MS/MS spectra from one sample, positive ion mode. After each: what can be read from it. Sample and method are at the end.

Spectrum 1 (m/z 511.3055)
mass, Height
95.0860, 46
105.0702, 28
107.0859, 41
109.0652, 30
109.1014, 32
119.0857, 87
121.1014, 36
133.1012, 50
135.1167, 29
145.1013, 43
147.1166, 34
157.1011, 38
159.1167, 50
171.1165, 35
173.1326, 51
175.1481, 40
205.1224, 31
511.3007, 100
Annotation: No confident match or formula. Retention time: 10.2 min.

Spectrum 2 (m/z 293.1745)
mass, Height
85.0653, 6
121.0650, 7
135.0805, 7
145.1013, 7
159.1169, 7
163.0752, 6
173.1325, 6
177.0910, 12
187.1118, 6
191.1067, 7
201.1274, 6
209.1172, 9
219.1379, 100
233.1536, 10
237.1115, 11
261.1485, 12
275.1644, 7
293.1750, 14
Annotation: Ion formula C17H25O4+; adduct and structure open. Confidence 0.99. Retention time: 10.2 min.
Peak formulas, by exact mass: 85.0653 C5H9O+; 121.0650 C8H9O+; 163.0752 C10H11O2+; 173.1325 C13H17+; 177.0910 C11H13O2+; 191.1067 C12H15O2+; 201.1274 C14H17O+ (C3H8O3 lost); 209.1172 C12H17O3+ (C5H8O lost); 219.1379 C14H19O2+ (C3H6O2 lost); 233.1536 C15H21O2+ (C2H4O2 lost); 237.1115 C13H17O4+ (C4H8 lost); 261.1485 C16H21O3+ (CH4O lost); 275.1644 C17H23O3+ (H2O lost); 293.1750 C17H25O4+ precursor

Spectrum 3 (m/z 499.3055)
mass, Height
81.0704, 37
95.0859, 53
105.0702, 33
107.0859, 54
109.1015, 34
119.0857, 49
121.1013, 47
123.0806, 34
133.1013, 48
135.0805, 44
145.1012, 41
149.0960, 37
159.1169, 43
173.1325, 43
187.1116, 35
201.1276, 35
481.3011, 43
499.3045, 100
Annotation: Ion formula C30H43O6+; adduct and structure open. Confidence 1.00. Retention time: 10.2 min.
Peak formulas, by exact mass: 81.0704 C6H9+; 95.0859 C7H11+; 105.0702 C8H9+; 107.0859 C8H11+; 109.1015 C8H13+; 119.0857 C9H11+; 173.1325 C13H17+; 201.1276 C14H17O+; 499.3045 C30H43O6+ precursor

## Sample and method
Source given for the study: environmental samples
MS platform: Q Exactive
Preparation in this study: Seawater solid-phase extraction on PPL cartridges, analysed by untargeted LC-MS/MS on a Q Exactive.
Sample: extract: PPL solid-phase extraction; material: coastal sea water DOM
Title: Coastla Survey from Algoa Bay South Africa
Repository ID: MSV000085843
